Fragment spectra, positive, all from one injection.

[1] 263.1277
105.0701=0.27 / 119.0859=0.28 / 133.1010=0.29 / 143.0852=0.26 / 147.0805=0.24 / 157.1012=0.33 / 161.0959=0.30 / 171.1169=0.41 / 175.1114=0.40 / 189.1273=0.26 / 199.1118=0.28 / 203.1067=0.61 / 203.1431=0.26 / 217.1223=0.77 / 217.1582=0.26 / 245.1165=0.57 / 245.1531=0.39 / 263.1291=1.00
The ion is C15H19O4+. RT = 14.0 min.
Peaks: m/z 105.0701 C8H9+; m/z 119.0859 C9H11+; m/z 143.0852 C11H11+; m/z 147.0805 C10H11O+; m/z 157.1012 C12H13+; m/z 171.1169 C13H15+; m/z 175.1114 C12H15O+; m/z 189.1273 C13H17O+; m/z 199.1118 C14H15O+; m/z 203.1067 C13H15O2+; m/z 217.1223 C14H17O2+; m/z 245.1165 C15H17O3+; m/z 263.1291 precursor

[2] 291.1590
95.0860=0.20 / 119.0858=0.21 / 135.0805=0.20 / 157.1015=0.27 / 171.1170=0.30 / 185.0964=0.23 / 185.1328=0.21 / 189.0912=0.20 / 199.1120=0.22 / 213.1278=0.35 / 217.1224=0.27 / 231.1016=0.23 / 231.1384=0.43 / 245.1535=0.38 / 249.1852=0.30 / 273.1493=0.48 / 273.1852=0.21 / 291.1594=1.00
The ion is C17H23O4+. RT = 14.0 min.
Peaks: m/z 95.0860 C7H11+; m/z 119.0858 C9H11+; m/z 157.1015 C12H13+; m/z 171.1170 C13H15+; m/z 185.0964 C13H13O+; m/z 185.1328 C14H17+; m/z 189.0912 C12H13O2+; m/z 199.1120 C14H15O+; m/z 213.1278 C15H17O+; m/z 217.1224 C14H17O2+; m/z 231.1016 C14H15O3+; m/z 231.1384 C15H19O2+; m/z 245.1535 C16H21O2+; m/z 273.1493 C17H21O3+; m/z 291.1594 precursor

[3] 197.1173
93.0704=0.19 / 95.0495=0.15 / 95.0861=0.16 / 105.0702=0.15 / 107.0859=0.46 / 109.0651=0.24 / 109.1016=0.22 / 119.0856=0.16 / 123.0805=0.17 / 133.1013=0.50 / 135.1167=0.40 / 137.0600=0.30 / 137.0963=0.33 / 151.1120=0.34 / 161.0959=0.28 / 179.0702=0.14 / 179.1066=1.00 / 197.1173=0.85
Level 3: C11H16O3 | [M+H]+ | Loliolide or isomer | CC1(C)CC(O)CC2(C)OC(=O)C=C12. Class: Benzofurans. RT = 14.0 min.
Peaks: m/z 93.0704 C7H9+; m/z 95.0495 C6H7O+; m/z 95.0861 C7H11+; m/z 105.0702 C8H9+; m/z 107.0859 C8H11+; m/z 109.0651 C7H9O+; m/z 109.1016 C8H13+; m/z 119.0856 C9H11+; m/z 135.1167 C10H15+; m/z 137.0600 C8H9O2+; m/z 137.0963 C9H13O+; m/z 151.1120 C10H15O+; m/z 179.1066 C11H15O2+; m/z 197.1173 precursor

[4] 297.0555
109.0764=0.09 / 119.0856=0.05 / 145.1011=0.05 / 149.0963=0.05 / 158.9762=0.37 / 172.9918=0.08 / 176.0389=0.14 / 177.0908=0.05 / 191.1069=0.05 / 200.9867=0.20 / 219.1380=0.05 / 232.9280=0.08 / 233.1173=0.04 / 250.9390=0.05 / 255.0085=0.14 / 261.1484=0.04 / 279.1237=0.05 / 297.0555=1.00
[M+H]+ of C14H14Cl2N2O: imazalil, C=CCOC(Cn1ccnc1)c1ccc(Cl)cc1Cl, or an isomer much like it. RT = 14.0 min.
Peaks: m/z 109.0764 C6H9N2+; m/z 119.0856 C9H11+; m/z 149.0963 C10H13O+; m/z 158.9762 C7H5Cl2+; m/z 172.9918 C8H7Cl2+; m/z 176.0389 C11H9Cl+•; m/z 200.9867 C9H7Cl2O+; m/z 255.0085 C11H9Cl2N2O+; m/z 297.0555 precursor
Candidates for C14H14Cl2N2O [M+H]+, with the chance of each: imazalil, C=CCOC(Cn1ccnc1)c1ccc(Cl)cc1Cl (0.23); none of these (0.77)

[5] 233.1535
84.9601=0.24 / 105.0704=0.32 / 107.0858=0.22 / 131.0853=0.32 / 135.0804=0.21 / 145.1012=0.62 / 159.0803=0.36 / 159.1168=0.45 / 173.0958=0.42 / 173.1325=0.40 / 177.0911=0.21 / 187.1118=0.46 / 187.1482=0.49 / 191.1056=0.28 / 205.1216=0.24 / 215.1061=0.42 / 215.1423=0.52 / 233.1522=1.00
Not annotated. RT = 14.0 min

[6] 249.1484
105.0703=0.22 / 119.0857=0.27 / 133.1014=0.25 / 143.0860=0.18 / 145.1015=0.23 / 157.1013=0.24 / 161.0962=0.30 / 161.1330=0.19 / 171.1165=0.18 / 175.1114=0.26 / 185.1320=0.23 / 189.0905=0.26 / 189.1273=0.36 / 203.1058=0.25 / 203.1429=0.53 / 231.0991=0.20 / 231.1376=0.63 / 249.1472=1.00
Likely formula C15H20O3 ([M+H]+, ion C15H21O3+). Class: Prenol lipids. RT = 14.1 min.
Peaks: m/z 105.0703 C8H9+; m/z 119.0857 C9H11+; m/z 143.0860 C11H11+; m/z 157.1013 C12H13+; m/z 161.1330 C12H17+; m/z 171.1165 C13H15+; m/z 175.1114 C12H15O+; m/z 185.1320 C14H17+; m/z 189.0905 C12H13O2+; m/z 189.1273 C13H17O+; m/z 203.1058 C13H15O2+; m/z 203.1429 C14H19O+; m/z 231.1376 C15H19O2+; m/z 249.1472 precursor

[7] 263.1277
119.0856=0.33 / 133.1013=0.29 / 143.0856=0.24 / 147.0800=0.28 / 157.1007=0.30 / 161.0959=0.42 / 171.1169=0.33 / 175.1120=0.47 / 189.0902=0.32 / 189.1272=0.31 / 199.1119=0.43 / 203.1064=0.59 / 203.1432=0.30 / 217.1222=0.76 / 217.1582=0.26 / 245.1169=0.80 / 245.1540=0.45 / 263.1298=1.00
Unknown. RT = 14.1 min

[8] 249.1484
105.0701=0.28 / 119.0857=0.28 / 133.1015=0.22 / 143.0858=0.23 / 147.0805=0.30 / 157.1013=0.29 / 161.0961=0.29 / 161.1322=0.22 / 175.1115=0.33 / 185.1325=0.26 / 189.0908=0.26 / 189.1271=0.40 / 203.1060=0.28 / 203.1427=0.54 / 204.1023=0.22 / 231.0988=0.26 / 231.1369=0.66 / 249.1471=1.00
C15H20O3, seen as [M+H]+. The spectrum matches parthenolide, C12CCC(C)=CCCC3(C)OC3C1OC(=O)C2=C (MSI level 2). Could also be Damsin (C=C1C(=O)OC2C1CCC(C)C1CCC(=O)C12C). Compound class: Prenol lipids. RT = 14.2 min.
Peaks: m/z 105.0701 C8H9+; m/z 119.0857 C9H11+; m/z 143.0858 C11H11+; m/z 147.0805 C10H11O+; m/z 157.1013 C12H13+; m/z 161.1322 C12H17+; m/z 175.1115 C12H15O+; m/z 185.1325 C14H17+; m/z 189.0908 C12H13O2+; m/z 189.1271 C13H17O+; m/z 203.1060 C13H15O2+; m/z 203.1427 C14H19O+; m/z 249.1471 precursor

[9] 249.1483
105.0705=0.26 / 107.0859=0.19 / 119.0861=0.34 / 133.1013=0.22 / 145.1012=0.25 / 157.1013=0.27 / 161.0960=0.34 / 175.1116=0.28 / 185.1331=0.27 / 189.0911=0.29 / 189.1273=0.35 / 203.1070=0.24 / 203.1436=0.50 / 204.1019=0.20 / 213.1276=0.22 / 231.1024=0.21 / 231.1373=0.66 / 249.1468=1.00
Tentative: parthenolide (C15H20O3, [M+H]+), C=C1C(=O)OC2C1CCC(C)=CCCC1(C)OC21, or a close isomer. The isomer Damsin (C=C1C(=O)OC2C1CCC(C)C1CCC(=O)C12C) fits about as well. Compound class: Prenol lipids. RT = 14.3 min.
Peaks: m/z 105.0705 C8H9+; m/z 107.0859 C8H11+; m/z 119.0861 C9H11+; m/z 157.1013 C12H13+; m/z 175.1116 C12H15O+; m/z 185.1331 C14H17+; m/z 189.0911 C12H13O2+; m/z 189.1273 C13H17O+; m/z 203.1070 C13H15O2+; m/z 203.1436 C14H19O+; m/z 213.1276 C15H17O+; m/z 231.1373 C15H19O2+; m/z 249.1468 precursor

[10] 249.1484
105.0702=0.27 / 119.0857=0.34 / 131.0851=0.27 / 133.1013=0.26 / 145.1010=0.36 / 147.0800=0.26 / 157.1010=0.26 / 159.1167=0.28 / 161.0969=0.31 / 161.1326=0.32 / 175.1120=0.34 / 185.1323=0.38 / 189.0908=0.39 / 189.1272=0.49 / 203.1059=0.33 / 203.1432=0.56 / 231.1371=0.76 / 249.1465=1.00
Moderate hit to parthenolide, C=C1C(=O)OC2C1CCC(C)=CCCC1(C)OC21; C15H20O3 as [M+H]+. The formula is firmer than the structure. Could also be Terrecyclic Acid (C=C1C(=O)CC2C3CCC(C(=O)O)C12CC3(C)C). Compound class: Lipids and lipid-like molecules / Prenol lipids. RT = 14.4 min.
Peaks: m/z 105.0702 C8H9+; m/z 119.0857 C9H11+; m/z 131.0851 C10H11+; m/z 147.0800 C10H11O+; m/z 157.1010 C12H13+; m/z 159.1167 C12H15+; m/z 161.1326 C12H17+; m/z 175.1120 C12H15O+; m/z 185.1323 C14H17+; m/z 189.0908 C12H13O2+; m/z 189.1272 C13H17O+; m/z 203.1059 C13H15O2+; m/z 203.1432 C14H19O+; m/z 231.1371 C15H19O2+; m/z 249.1465 precursor

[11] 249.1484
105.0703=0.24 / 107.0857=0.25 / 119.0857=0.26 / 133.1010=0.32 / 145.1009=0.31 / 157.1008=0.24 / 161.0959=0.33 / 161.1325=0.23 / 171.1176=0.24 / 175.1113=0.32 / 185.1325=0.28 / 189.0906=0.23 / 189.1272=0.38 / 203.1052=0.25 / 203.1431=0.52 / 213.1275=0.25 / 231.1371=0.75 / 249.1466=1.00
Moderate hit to parthenolide, C1=C(C)CCC2C(=C)C(=O)OC2C2OC2(C)CC1; C15H20O3 as [M+H]+. The formula is firmer than the structure. The spectrum does not separate it from Damsin (C=C1C(=O)OC2C1CCC(C)C1CCC(=O)C12C). (Lipids and lipid-like molecules / Prenol lipids). RT = 14.6 min.
Peaks: m/z 105.0703 C8H9+; m/z 107.0857 C8H11+; m/z 119.0857 C9H11+; m/z 157.1008 C12H13+; m/z 161.1325 C12H17+; m/z 171.1176 C13H15+; m/z 175.1113 C12H15O+; m/z 185.1325 C14H17+; m/z 189.0906 C12H13O2+; m/z 189.1272 C13H17O+; m/z 203.1431 C14H19O+; m/z 213.1275 C15H17O+; m/z 231.1371 C15H19O2+; m/z 249.1466 precursor

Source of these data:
Source given for the study: environmental samples
MS platform: Q Exactive
Preparation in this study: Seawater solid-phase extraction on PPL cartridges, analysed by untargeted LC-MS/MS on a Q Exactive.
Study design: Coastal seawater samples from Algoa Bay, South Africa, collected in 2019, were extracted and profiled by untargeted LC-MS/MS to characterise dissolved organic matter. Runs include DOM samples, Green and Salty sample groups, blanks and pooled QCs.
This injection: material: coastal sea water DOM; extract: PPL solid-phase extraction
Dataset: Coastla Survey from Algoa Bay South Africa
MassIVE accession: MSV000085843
